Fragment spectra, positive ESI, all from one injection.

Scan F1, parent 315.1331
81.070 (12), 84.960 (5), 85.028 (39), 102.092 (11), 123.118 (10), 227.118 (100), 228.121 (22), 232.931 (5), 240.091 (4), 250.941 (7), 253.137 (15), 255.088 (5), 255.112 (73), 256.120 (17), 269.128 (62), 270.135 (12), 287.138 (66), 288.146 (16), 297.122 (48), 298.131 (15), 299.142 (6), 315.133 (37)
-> Ion formula C17H19N2O4+; adduct and structure open. Confidence 0.95. Eluted at 3.6 min.
Assigned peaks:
315.133 C17H19N2O4+ (precursor)
298.131 C17H18N2O3+•
297.122 C17H17N2O3+ (loss of H2O)
287.138 C16H19N2O3+ (loss of CO)
270.135 C16H18N2O2+•
269.128 C16H17N2O2+ (loss of CH2O2)
256.120 C15H16N2O2+•
255.112 C15H15N2O2+ (loss of C2H4O2)
227.118 C14H15N2O+ (loss of C3H4O3)
123.118 C9H15+
102.092 C5H12NO+
85.028 C4H5O2+
81.070 C6H9+

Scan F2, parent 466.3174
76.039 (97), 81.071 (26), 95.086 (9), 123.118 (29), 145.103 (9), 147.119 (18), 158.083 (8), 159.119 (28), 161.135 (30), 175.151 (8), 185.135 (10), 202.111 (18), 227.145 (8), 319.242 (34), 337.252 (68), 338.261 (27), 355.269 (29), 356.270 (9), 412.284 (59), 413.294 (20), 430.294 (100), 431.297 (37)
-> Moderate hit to glycohyocholic acid, CC(CCC(=O)NCC(=O)O)C1CCC2C3C(O)C(O)C4CC(O)CCC4(C)C3CCC12C; C26H43NO6 as [M+H]+. The formula is firmer than the structure. Eluted at 3.7 min.
Assigned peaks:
430.294 C26H40NO4+ (loss of 2 H2O)
412.284 C26H38NO3+ (loss of 3 H2O)
338.261 C24H34O+•
337.252 C24H33O+
319.242 C24H31+
227.145 C16H19O+

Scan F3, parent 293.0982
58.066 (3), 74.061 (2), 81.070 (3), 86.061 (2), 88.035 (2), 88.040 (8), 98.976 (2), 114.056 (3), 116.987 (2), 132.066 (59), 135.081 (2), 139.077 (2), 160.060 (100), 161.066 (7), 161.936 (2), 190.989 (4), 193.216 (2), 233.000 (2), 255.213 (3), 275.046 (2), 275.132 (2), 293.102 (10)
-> [M+H]+ of EDTA (C10H16N2O8); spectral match. O=C(O)CN(CCN(CC(=O)O)CC(=O)O)CC(=O)O. Eluted at 3.9 min.
Assigned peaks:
160.060 C6H10NO4+
132.066 C5H10NO3+
114.056 C5H8NO2+
88.040 C3H6NO2+
86.061 C4H8NO+
74.061 C3H8NO+

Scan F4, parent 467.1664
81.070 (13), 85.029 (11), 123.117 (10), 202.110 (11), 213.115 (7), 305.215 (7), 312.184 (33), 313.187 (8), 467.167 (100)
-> Ion formula C24H28NaO8+; adduct and structure open. Another ion of the same compound would help confirm this. Confidence 0.93. Eluted at 4.0 min.
Assigned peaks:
467.167 C24H28NaO8+ (precursor)
123.117 C9H15+
85.029 C4H5O2+
81.070 C6H9+

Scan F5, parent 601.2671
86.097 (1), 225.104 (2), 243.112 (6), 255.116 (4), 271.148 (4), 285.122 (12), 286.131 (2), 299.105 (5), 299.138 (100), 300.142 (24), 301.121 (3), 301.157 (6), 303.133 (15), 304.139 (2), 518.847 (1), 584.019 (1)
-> Ion formula C33H37N4O7+; adduct and structure open. Likely class: Tetrapyrroles and derivatives. Confidence 0.95. Eluted at 4.2 min.
Assigned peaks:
303.133 C16H19N2O4+
299.138 C17H19N2O3+
299.105 C21H15O2+
285.122 C16H17N2O3+
243.112 C14H15N2O2+

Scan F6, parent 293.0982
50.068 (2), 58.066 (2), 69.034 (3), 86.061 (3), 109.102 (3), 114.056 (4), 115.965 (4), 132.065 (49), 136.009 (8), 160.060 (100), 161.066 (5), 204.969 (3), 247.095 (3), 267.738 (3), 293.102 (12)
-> Level 2: EDTA | C10H16N2O8 | [M+H]+ | O=C(O)CN(CCN(CC(=O)O)CC(=O)O)CC(=O)O. Class: Organic acids and derivatives / Carboxylic acids and derivatives. Eluted at 4.2 min.
Assigned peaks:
160.060 C6H10NO4+
132.065 C5H10NO3+
114.056 C5H8NO2+
86.061 C4H8NO+

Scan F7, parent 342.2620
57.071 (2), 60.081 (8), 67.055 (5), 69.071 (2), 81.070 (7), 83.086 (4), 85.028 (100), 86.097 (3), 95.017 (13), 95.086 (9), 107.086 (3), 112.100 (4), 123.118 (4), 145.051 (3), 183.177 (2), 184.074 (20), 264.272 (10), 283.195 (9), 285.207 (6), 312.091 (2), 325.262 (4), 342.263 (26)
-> Ion formula C19H36NO4+; adduct and structure open. Likely class: Fatty Acyls. Confidence 1.00. Eluted at 4.3 min.
Assigned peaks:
342.263 C19H36NO4+ (precursor)
285.207 C16H29O4+ (loss of C3H7N)
184.074 C9H12O4+•
123.118 C9H15+
95.086 C7H11+
85.028 C4H5O2+
81.070 C6H9+
67.055 C5H7+
60.081 C3H10N+

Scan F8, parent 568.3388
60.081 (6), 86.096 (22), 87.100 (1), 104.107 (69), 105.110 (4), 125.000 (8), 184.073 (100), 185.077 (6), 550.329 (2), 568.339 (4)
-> Lipid: LPC 22:6 (C30H50NO7P, [M+H]+). Eluted at 5.0 min.
Assigned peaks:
568.339 C30H51NO7P+ (precursor)
184.073 C5H15NO4P+
125.000 C2H6O4P+
104.107 C5H14NO+
86.096 C5H12N+
60.081 C3H10N+

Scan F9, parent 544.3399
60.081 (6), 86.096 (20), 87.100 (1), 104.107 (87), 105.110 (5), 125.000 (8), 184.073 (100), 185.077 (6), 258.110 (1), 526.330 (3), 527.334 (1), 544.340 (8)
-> Fragments are those of a lysophosphatidylcholine. Mass fits LPC 20:4, C28H50NO7P, as [M+H]+. Eluted at 5.0 min.
Assigned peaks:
544.340 C28H51NO7P+ (precursor)
184.073 C5H15NO4P+
125.000 C2H6O4P+
104.107 C5H14NO+
86.096 C5H12N+
60.081 C3H10N+

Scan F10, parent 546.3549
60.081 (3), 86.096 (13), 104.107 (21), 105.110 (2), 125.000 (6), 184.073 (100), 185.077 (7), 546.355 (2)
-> lysophosphatidylcholine; LPC 20:3; C28H52NO7P; [M+H]+. Eluted at 5.1 min.
Assigned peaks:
546.355 C28H53NO7P+ (precursor)
184.073 C5H15NO4P+
125.000 C2H6O4P+
104.107 C5H14NO+
86.096 C5H12N+

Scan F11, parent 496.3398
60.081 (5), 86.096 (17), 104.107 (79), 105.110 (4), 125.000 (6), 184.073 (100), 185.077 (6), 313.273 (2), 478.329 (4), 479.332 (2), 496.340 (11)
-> Fragments are those of a lysophosphatidylcholine. Mass fits LPC 16:0, C24H50NO7P, as [M+H]+. The spectrum gives chain length, not branching or attachment site. Eluted at 5.2 min.
Assigned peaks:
496.340 C24H51NO7P+ (precursor)
478.329 C24H49NO6P+ (loss of H2O)
184.073 C5H15NO4P+
125.000 C2H6O4P+
104.107 C5H14NO+
86.096 C5H12N+
60.081 C3H10N+

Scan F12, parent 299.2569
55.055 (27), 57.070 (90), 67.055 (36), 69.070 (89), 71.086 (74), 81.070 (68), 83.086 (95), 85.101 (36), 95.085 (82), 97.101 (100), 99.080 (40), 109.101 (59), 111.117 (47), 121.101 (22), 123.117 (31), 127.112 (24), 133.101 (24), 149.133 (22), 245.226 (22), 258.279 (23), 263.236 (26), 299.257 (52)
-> Ion formula C18H35O3+; adduct and structure open. Confidence 1.00. Eluted at 5.4 min.
Assigned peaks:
299.257 C18H35O3+ (precursor)
263.236 C18H31O+ (loss of 2 H2O)
245.226 C18H29+ (loss of 3 H2O)
149.133 C11H17+
133.101 C10H13+
127.112 C8H15O+
123.117 C9H15+
121.101 C9H13+
111.117 C8H15+
109.101 C8H13+
99.080 C6H11O+
97.101 C7H13+
95.085 C7H11+
85.101 C6H13+
83.086 C6H11+
81.070 C6H9+
71.086 C5H11+
69.070 C5H9+
67.055 C5H7+
57.070 C4H9+
55.055 C4H7+

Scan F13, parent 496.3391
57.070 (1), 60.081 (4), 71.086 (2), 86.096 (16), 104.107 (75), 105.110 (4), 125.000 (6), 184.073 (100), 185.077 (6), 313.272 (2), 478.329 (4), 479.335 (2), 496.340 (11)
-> Lipid: LPC 16:0 (C24H50NO7P, [M+H]+). Eluted at 5.4 min.
Assigned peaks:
496.340 C24H51NO7P+ (precursor)
478.329 C24H49NO6P+ (loss of H2O)
184.073 C5H15NO4P+
125.000 C2H6O4P+
104.107 C5H14NO+
86.096 C5H12N+
60.081 C3H10N+

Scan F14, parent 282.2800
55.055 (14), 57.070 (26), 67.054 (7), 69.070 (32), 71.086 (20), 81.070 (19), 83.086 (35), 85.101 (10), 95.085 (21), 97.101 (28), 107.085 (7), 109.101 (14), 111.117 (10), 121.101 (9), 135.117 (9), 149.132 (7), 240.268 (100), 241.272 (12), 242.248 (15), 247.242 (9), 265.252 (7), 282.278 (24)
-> Ion formula C18H36NO+; adduct and structure open. Confidence 1.00. Eluted at 5.4 min.
Assigned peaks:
282.278 C18H36NO+ (precursor)
265.252 C18H33O+ (loss of NH3)
247.242 C18H31+ (loss of H2O + NH3)
242.248 C15H32NO+ (loss of C3H4)
240.268 C16H34N+ (loss of C2H2O)
149.132 C11H17+
135.117 C10H15+
121.101 C9H13+
111.117 C8H15+
109.101 C8H13+
107.085 C8H11+
97.101 C7H13+
95.085 C7H11+
85.101 C6H13+
83.086 C6H11+
81.070 C6H9+
71.086 C5H11+
69.070 C5H9+
67.054 C5H7+
57.070 C4H9+
55.055 C4H7+

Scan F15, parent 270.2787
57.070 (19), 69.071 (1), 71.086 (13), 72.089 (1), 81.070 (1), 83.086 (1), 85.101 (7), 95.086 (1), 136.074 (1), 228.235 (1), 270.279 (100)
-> Ion formula C17H36NO+; adduct and structure open. Confidence 1.00. Eluted at 5.7 min.
Assigned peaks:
270.279 C17H36NO+ (precursor)
95.086 C7H11+
85.101 C6H13+
83.086 C6H11+
71.086 C5H11+
57.070 C4H9+

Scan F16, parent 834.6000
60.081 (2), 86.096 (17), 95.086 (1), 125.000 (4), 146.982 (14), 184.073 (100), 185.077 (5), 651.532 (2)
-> Lipid PC 40:6 (C48H84NO8P, [M+H]+); chains and positions are not fixed. Confidence 0.97. Eluted at 5.8 min.
Assigned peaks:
184.073 C5H15NO4P+
86.096 C5H12N+

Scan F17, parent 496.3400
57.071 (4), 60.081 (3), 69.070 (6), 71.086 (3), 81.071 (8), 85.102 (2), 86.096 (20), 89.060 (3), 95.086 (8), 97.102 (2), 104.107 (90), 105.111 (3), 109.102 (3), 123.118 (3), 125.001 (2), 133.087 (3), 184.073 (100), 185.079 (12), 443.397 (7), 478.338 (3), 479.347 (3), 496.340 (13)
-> Fragments are those of a lysophosphatidylcholine. Mass fits LPC 16:0, C24H50NO7P, as [M+H]+. Eluted at 5.8 min.
Assigned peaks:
496.340 C24H51NO7P+ (precursor)
184.073 C5H15NO4P+
104.107 C5H14NO+
95.086 C7H11+
86.096 C5H12N+
81.071 C6H9+
69.070 C5H9+

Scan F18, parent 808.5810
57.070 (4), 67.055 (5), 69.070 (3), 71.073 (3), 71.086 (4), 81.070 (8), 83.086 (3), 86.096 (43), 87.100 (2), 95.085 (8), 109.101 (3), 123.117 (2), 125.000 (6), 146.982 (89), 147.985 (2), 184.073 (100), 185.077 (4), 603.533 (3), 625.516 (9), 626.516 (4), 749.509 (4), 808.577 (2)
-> Tentative composition C44H84NNaO8P+. Confidence 0.52. Eluted at 5.9 min.
Assigned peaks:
808.577 C44H84NNaO8P+ (precursor)
146.982 C2H5NaO4P+
95.085 C7H11+
86.096 C5H12N+
81.070 C6H9+
67.055 C5H7+
57.070 C4H9+

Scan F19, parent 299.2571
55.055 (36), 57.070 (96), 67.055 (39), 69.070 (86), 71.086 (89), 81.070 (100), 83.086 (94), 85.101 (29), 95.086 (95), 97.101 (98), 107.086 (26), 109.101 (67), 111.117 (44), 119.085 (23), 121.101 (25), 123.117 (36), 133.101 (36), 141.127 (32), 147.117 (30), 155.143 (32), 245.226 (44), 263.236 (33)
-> Ion formula C18H35O3+; adduct and structure open. Likely class: Fatty Acyls. Confidence 1.00. Eluted at 5.9 min.
Assigned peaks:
263.236 C18H31O+ (loss of 2 H2O)
245.226 C18H29+ (loss of 3 H2O)
155.143 C10H19O+
147.117 C11H15+
141.127 C9H17O+
133.101 C10H13+
123.117 C9H15+
121.101 C9H13+
119.085 C9H11+
111.117 C8H15+
109.101 C8H13+
107.086 C8H11+
97.101 C7H13+
95.086 C7H11+
85.101 C6H13+
83.086 C6H11+
81.070 C6H9+
71.086 C5H11+
69.070 C5H9+
67.055 C5H7+
57.070 C4H9+
55.055 C4H7+

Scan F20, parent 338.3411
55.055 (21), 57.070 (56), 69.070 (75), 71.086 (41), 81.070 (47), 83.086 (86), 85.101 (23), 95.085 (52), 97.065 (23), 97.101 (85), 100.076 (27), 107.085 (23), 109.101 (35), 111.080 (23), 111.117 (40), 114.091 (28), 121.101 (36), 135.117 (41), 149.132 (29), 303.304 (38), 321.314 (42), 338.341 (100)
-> FA 22:1 amide, C22H43NO, [M+H]+ (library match). Double-bond position and branching are not determined. Class: fatty acid amide. Eluted at 6.0 min.
Assigned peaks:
338.341 C22H44NO+ (precursor)
321.314 C22H41O+ (loss of NH3)
303.304 C22H39+ (loss of H2O + NH3)
149.132 C11H17+
135.117 C10H15+
121.101 C9H13+
114.091 C6H12NO+
111.117 C8H15+
111.080 C7H11O+
109.101 C8H13+
107.085 C8H11+
100.076 C5H10NO+
97.101 C7H13+
97.065 C6H9O+
95.085 C7H11+
85.101 C6H13+
83.086 C6H11+
81.070 C6H9+
71.086 C5H11+
69.070 C5H9+
57.070 C4H9+
55.055 C4H7+

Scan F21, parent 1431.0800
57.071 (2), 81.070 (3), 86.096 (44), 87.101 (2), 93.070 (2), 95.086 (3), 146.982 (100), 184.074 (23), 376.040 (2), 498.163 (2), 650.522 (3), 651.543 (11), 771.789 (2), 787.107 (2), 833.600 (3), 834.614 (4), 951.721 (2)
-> No annotation. Eluted at 6.0 min.

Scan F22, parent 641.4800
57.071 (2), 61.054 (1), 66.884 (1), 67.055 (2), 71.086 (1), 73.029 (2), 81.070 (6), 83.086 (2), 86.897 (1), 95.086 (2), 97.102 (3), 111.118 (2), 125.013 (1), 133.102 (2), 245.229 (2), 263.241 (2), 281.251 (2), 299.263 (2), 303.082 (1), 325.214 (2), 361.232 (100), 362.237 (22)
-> No annotation. Eluted at 6.0 min.

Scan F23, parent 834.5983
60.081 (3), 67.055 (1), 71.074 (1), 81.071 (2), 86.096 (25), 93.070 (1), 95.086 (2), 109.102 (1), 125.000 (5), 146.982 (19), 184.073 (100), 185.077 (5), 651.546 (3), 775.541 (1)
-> Lipid PC 40:6 (C48H84NO8P, [M+H]+); chains and positions are not fixed. Confidence 0.97. Eluted at 6.1 min.
Assigned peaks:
184.073 C5H15NO4P+
125.000 C2H6O4P+
86.096 C5H12N+

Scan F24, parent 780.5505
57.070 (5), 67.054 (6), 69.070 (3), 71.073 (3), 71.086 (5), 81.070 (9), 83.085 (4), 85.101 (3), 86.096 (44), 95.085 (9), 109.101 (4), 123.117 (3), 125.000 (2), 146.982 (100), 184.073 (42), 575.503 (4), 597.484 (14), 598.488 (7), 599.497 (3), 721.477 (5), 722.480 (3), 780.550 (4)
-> Likely formula C42H80NO8P ([M+Na]+, ion C42H80NNaO8P+). Likely class: Glycerophospholipids. Confidence 0.96. Eluted at 6.2 min.
Assigned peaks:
780.550 C42H80NNaO8P+ (precursor)
721.477 C39H71NaO8P+ (loss of C3H9N)
146.982 C2H5NaO4P+
95.085 C7H11+
86.096 C5H12N+
81.070 C6H9+
71.086 C5H11+
67.054 C5H7+
57.070 C4H9+

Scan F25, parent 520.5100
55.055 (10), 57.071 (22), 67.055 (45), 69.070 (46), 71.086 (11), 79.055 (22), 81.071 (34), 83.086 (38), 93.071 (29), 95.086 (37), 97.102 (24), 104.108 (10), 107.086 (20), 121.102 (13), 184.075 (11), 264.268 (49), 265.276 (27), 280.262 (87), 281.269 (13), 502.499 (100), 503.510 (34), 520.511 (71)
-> Level 3: Cer 18:1;O2/16:0 | C34H67NO3 | [M+H-H2O]+. Eluted at 6.3 min.
Assigned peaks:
520.511 C34H66NO2+ (precursor)
502.499 C34H64NO+ (loss of H2O)
280.262 C18H34NO+
264.268 C18H34N+
121.102 C9H13+
107.086 C8H11+
97.102 C7H13+
95.086 C7H11+
93.071 C7H9+
83.086 C6H11+
81.071 C6H9+
79.055 C6H7+
71.086 C5H11+
69.070 C5H9+
67.055 C5H7+
57.071 C4H9+
55.055 C4H7+

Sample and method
Species: Homo sapiens
Instrument: Q Exactive
Preparation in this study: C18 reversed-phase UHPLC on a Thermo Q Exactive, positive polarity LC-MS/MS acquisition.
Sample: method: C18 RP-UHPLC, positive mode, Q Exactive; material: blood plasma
Data set: ONR HumanStudy
MassIVE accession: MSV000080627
